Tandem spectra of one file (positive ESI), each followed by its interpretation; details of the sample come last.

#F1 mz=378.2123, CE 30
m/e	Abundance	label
123.0803	47	C8H11O+
115.0752	52	C6H11O2+
113.0593	52	C6H9O2+
101.0596	53	C5H9O2+
99.0439	98	C5H7O2+
97.0647	100	C6H9O+
88.1119	37
74.0963	56
59.0603	45
57.0334	47	C3H5O+
Annotation: Ion formula C17H32NO8+; adduct and structure open. Estimated probability 0.91. Retention 27.0 min.

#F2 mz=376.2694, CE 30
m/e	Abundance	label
160.0114	45
99.0444	59	C5H7O2+
90.9181	43
88.1120	100	C5H14N+
60.0806	57	C3H10N+
Annotation: Ion formula C19H38NO6+; adduct and structure open. Estimated probability 0.90. Retention 26.6 min.

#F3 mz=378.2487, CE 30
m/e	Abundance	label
354.8735	52
202.8999	64
99.0441	100	C5H7O2+
74.0960	75	C4H12N+
57.0337	62	C3H5O+
Annotation: Ion formula C18H36NO7+; adduct and structure open. Estimated probability 0.90. Retention 27.0 min.

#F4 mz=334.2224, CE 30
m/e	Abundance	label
143.8227	28
115.0754	40	C6H11O2+
113.0595	89	C6H9O2+
109.0642	38	C7H9O+
101.0595	77	C5H9O2+
97.0648	100	C6H9O+
Annotation: Ion formula probably C16H32NO6+. Estimated probability 0.89. Retention 26.9 min.

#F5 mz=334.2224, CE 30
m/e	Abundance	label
295.1814	30
263.2981	32
255.8234	33
142.8259	32
131.0708	37	C6H11O3+
115.0757	52	C6H11O2+
113.0593	69	C6H9O2+
101.0595	69	C5H9O2+
97.0647	100	C6H9O+
60.0417	32
Annotation: Ion formula C16H32NO6+; adduct and structure open. Estimated probability 0.95. Retention 26.8 min.

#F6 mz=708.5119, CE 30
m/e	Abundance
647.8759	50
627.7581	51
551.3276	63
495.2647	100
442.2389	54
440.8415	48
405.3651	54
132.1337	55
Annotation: No confident match or formula. Retention 26.3 min.

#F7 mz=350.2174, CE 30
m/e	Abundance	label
186.9946	38
123.0803	49	C8H11O+
115.0754	59	C6H11O2+
113.0596	61	C6H9O2+
111.0803	78	C7H11O+
101.0597	65	C5H9O2+
99.0439	100	C5H7O2+
97.0646	87	C6H9O+
95.0855	40	C7H11+
57.0334	46	C3H5O+
Annotation: Ion formula C16H32NO7+; adduct and structure open. Estimated probability 1.00. Retention 26.7 min.

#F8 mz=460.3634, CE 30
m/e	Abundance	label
383.3156	65	C23H43O4+ loss of C2H7NO2
159.0650	100	C7H11O4+
135.0807	15	C9H11O+
119.0853	50	C9H11+
102.1278	19
95.0855	6	C7H11+
88.1119	30
85.1008	6	C6H13+
71.0856	6	C5H11+
59.0603	19
Annotation: Ion formula C25H50NO6+; adduct and structure open. Class: Glycerolipids. Estimated probability 0.99. Retention 26.3 min.

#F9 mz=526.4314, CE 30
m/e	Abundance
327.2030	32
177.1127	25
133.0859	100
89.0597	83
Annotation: C27H60NO8+; most likely C27H56O8 as [M+NH4]+. No structure assigned. Class: Organooxygen compounds. Estimated probability 0.99. Retention 26.1 min.
Candidates for C27H56O8 [M+NH4]+, with the chance of each: CCCCCCCCCCCCCOCCOCCOCCOCCOCCOCCOCCO, p=0.19; CCCCCCCCCCCC(C)OCCOCCOCCOCCOCCOCCOCCO (in silico), p=0.10; something else, p=0.71

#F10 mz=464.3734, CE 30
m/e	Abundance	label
102.1276	4
88.1119	12	C5H14N+
74.0963	100	C4H12N+
Annotation: Ion formula probably C28H50NO4+. Estimated probability 0.78. Retention 26.2 min.

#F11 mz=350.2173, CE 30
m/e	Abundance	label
131.0705	33	C6H11O3+
123.0805	65	C8H11O+
115.0751	64	C6H11O2+
113.0598	57	C6H9O2+
111.0801	74	C7H11O+
101.0595	73	C5H9O2+
99.0440	99	C5H7O2+
97.0647	100	C6H9O+
95.0854	33	C7H11+
57.0335	45	C3H5O+
Annotation: Ion formula C16H32NO7+; adduct and structure open. Estimated probability 1.00. Retention 27.0 min.

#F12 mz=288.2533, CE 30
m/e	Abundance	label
288.2533	16	C16H34NO3+ (precursor)
270.2431	4	C16H32NO2+ loss of H2O
227.2004	25	C14H27O2+ loss of C2H7NO
106.0861	100	C4H12NO2+ loss of C12H22O
88.0755	48	C4H10NO+
70.0651	3	C4H8N+
Annotation: Level 2: Lauryl diethanolamide | C16H33NO3 | [M+H]+ | CCCCCCCCCCCC(=O)N(CCO)CCO Chain, branch and double-bond positions are not determined. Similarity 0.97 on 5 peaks. Retention 26.2 min.

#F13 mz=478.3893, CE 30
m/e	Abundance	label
88.1120	100	C5H14N+
59.0603	4
Annotation: Ion formula C29H52NO4+; adduct and structure open. Estimated probability 0.97. Retention 26.4 min.

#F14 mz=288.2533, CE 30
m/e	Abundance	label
288.2534	18	C16H34NO3+ (precursor)
270.2430	3	C16H32NO2+ loss of H2O
227.2006	20	C14H27O2+ loss of C2H7NO
120.9870	4
106.0861	100	C4H12NO2+ loss of C12H22O
104.9923	4
88.1120	3
88.0755	43	C4H10NO+
Annotation: [M+H]+ of Lauryl diethanolamide (C16H33NO3); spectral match. CCCCCCCCCCCC(=O)N(CCO)CCO Chain, branch and double-bond positions are not determined. Class: Lipids and lipid-like molecules / Fatty Acyls. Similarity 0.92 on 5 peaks. Retention 26.3 min.

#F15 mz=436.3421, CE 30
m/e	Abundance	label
149.0235	100	C8H5O3+
74.0960	44
71.9730	39
71.0856	47	C5H11+
53.0144	40
Annotation: Ion formula C26H46NO4+; adduct and structure open. Estimated probability 0.96. Retention 26.5 min.

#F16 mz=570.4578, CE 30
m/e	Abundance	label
371.2274	21	C16H35O9+ loss of C13H29N
327.1989	4
283.1758	4
177.1120	29	C8H17O4+
133.0858	100	C6H13O3+
89.0596	86	C4H9O2+
87.0438	4	C4H7O2+
Annotation: C29H64NO9+; most likely C29H60O9 as [M+NH4]+. No structure assigned. Class: Organooxygen compounds. Estimated probability 0.96. Retention 26.2 min.
Candidates for C29H60O9 [M+NH4]+, with the chance of each: CCCCCCCCCCCC(C)OCCOCCOCCOCCOCCOCCOCCOCCO, p=0.26; CCCCCCCCCCCCCOCCOCCOCCOCCOCCOCCOCCOCCO, p=0.14; CCCCCCCCCCC(CC)OCCOCCOCCOCCOCCOCCOCCOCCO (in silico), p=0.04; CCCCCCC(CCCCCC)OCCOCCOCCOCCOCCOCCOCCOCCO (in silico), p=0.03; something else, p=0.53

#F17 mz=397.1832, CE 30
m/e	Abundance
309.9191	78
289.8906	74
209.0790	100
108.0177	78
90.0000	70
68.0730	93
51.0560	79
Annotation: Not annotated. Retention 26.5 min.

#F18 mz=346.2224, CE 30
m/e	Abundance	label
123.0803	46	C8H11O+
113.0595	56	C6H9O2+
111.0802	27	C7H11O+
101.0596	29	C5H9O2+
99.0438	47	C5H7O2+
97.0647	59	C6H9O+
88.1119	100	C5H14N+
74.0964	54	C4H12N+
60.0807	46	C3H10N+
59.0603	42
Annotation: Ion formula probably C17H32NO6+. Another ion of the same compound would help confirm this. Estimated probability 0.82. Retention 26.8 min.

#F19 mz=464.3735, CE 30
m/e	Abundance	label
88.1119	13	C5H14N+
74.0963	100	C4H12N+
Annotation: Ion formula probably C28H50NO4+. Estimated probability 0.75. Retention 26.2 min.

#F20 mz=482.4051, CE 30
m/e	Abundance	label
374.7177	26
283.1743	54	C12H27O7+ loss of C13H29N
196.1079	18
177.1133	23
158.9225	21
133.0860	100
89.0595	97
Annotation: C25H56NO7+; most likely C25H52O7 as [M+NH4]+. No structure assigned. Class: Organooxygen compounds. Estimated probability 0.91. Retention 26.3 min.
Candidates for C25H52O7 [M+NH4]+, with the chance of each: CCCCCCCCCCCCCOCCOCCOCCOCCOCCOCCO, p=0.28; CCCCCCCCCCCC(C)OCCOCCOCCOCCOCCOCCO (in silico), p=0.06; something else, p=0.66

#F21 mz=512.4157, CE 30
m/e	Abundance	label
327.2014	32	C14H31O8+ loss of C12H27N
283.2631	8
283.1751	5	C12H27O7+
256.2632	11	C16H34NO+
239.1494	4	C10H23O6+
177.1122	25	C8H17O4+
133.0858	100	C6H13O3+
102.1279	4
89.0596	81	C4H9O2+
88.1120	6
Annotation: C26H58NO8+; most likely C26H54O8 as [M+NH4]+. No structure assigned. Estimated probability 0.94. Retention 26.2 min.
Candidates for C26H54O8 [M+NH4]+, with the chance of each: Dodecylheptaglycol, CCCCCCCCCCCCOCCOCCOCCOCCOCCOCCOCCO, p=0.30; CCCCCCCCCCC(C)OCCOCCOCCOCCOCCOCCOCCO (in silico), p=0.05; something else, p=0.65

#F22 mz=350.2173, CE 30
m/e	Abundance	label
131.0706	42	C6H11O3+
123.0804	52	C8H11O+
115.0752	50	C6H11O2+
113.0597	65	C6H9O2+
111.0803	60	C7H11O+
101.0596	49	C5H9O2+
99.0440	97	C5H7O2+
97.0645	100	C6H9O+
95.0857	46	C7H11+
57.0334	59	C3H5O+
Annotation: Ion formula C16H32NO7+; adduct and structure open. Estimated probability 1.00. Retention 26.8 min.

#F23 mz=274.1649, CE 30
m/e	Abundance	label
239.1282	100	C13H19O4+ loss of H2O + NH3
221.1181	59
211.1330	79	C12H19O3+ loss of CH5NO2
113.0595	92	C6H9O2+ loss of C7H15NO3
88.9241	53
Annotation: Ion formula C13H24NO5+; adduct and structure open. Estimated probability 0.97. Retention 26.6 min.

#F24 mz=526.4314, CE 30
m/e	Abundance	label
504.5136	11
471.7287	12
347.8511	11
327.2014	29	C14H31O8+ loss of C13H29N
177.1124	26
133.0858	100
102.1275	11
89.0596	96
55.9270	11
Annotation: C27H60NO8+; most likely C27H56O8 as [M+NH4]+. No structure assigned. Class: Organooxygen compounds. Estimated probability 0.96. Retention 26.3 min.
Candidates for C27H56O8 [M+NH4]+, with the chance of each: CCCCCCCCCCCCCOCCOCCOCCOCCOCCOCCOCCO, p=0.19; CCCCCCCCCCCC(C)OCCOCCOCCOCCOCCOCCOCCO (in silico), p=0.10; something else, p=0.71

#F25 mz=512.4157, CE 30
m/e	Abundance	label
327.2015	39	C14H31O8+ loss of C12H27N
283.2639	10
283.1757	6
256.2641	11	C16H34NO+
239.1483	5	C10H23O6+
177.1120	27	C8H17O4+
133.0858	100	C6H13O3+
102.1276	4
89.0595	90	C4H9O2+
88.1118	8
Annotation: C26H58NO8+; most likely C26H54O8 as [M+NH4]+. No structure assigned. Class: Organooxygen compounds. Estimated probability 0.94. Retention 26.3 min.
Candidates for C26H54O8 [M+NH4]+, with the chance of each: Dodecylheptaglycol, CCCCCCCCCCCCOCCOCCOCCOCCOCCOCCOCCO, p=0.30; CCCCCCCCCCC(C)OCCOCCOCCOCCOCCOCCOCCO (in silico), p=0.05; something else, p=0.65

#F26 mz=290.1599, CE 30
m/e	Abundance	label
273.1328	27	C13H21O6+ loss of NH3
227.1282	35	C12H19O4+ loss of CH5NO2
169.0865	100	C9H13O3+ loss of C4H11NO3
101.0600	36	C5H9O2+ loss of C8H15NO4
Annotation: Ion formula C13H24NO6+; adduct and structure open. Estimated probability 0.97. Retention 26.9 min.

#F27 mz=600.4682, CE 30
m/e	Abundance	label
570.0367	22
474.9595	21
177.1134	27
133.0861	75	C6H13O3+
89.0598	100	C4H9O2+
88.1120	22
Annotation: Ion formula C30H66NO10+; adduct and structure open. Class: Organooxygen compounds. Estimated probability 0.99. Retention 26.3 min.

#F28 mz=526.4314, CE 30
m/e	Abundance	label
373.6873	8
327.2013	30	C14H31O8+ loss of C13H29N
177.1125	30
133.0858	94
89.0595	100
83.0762	9
Annotation: C27H60NO8+; most likely C27H56O8 as [M+NH4]+. No structure assigned. Class: Organooxygen compounds. Estimated probability 0.98. Retention 26.2 min.
Candidates for C27H56O8 [M+NH4]+, with the chance of each: CCCCCCCCCCCCCOCCOCCOCCOCCOCCOCCOCCO, p=0.19; CCCCCCCCCCCC(C)OCCOCCOCCOCCOCCOCCOCCO (in silico), p=0.10; something else, p=0.71

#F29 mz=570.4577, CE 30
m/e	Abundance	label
386.9854	13
371.2298	16
177.1123	34	C8H17O4+
170.7877	13
133.0858	74	C6H13O3+
123.8591	14
89.0595	100	C4H9O2+
69.9251	14
Annotation: C29H64NO9+; most likely C29H60O9 as [M+NH4]+. No structure assigned. Class: Organooxygen compounds. Estimated probability 0.93. Retention 26.3 min.
Candidates for C29H60O9 [M+NH4]+, with the chance of each: CCCCCCCCCCCC(C)OCCOCCOCCOCCOCCOCCOCCOCCO, p=0.26; CCCCCCCCCCCCCOCCOCCOCCOCCOCCOCCOCCOCCO, p=0.14; CCCCCCCCCCC(CC)OCCOCCOCCOCCOCCOCCOCCOCCO (in silico), p=0.04; CCCCCCC(CCCCCC)OCCOCCOCCOCCOCCOCCOCCOCCO (in silico), p=0.03; something else, p=0.53

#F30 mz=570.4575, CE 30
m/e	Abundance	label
371.2277	21	C16H35O9+ loss of C13H29N
327.2021	4
283.1746	4
221.1376	3
177.1120	29	C8H17O4+
133.0858	100	C6H13O3+
89.0596	90	C4H9O2+
87.0439	3
Annotation: C29H64NO9+; most likely C29H60O9 as [M+NH4]+. No structure assigned. Class: Organooxygen compounds. Estimated probability 0.96. Retention 26.1 min.
Candidates for C29H60O9 [M+NH4]+, with the chance of each: CCCCCCCCCCCC(C)OCCOCCOCCOCCOCCOCCOCCOCCO, p=0.26; CCCCCCCCCCCCCOCCOCCOCCOCCOCCOCCOCCOCCO, p=0.14; CCCCCCCCCCC(CC)OCCOCCOCCOCCOCCOCCOCCOCCO (in silico), p=0.04; CCCCCCC(CCCCCC)OCCOCCOCCOCCOCCOCCOCCOCCO (in silico), p=0.03; something else, p=0.53

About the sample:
Acquired on: Thermo Orbitrap ID-X Tribrid
Method: positive mode lipidomics, C18
Run type: pooled QC
This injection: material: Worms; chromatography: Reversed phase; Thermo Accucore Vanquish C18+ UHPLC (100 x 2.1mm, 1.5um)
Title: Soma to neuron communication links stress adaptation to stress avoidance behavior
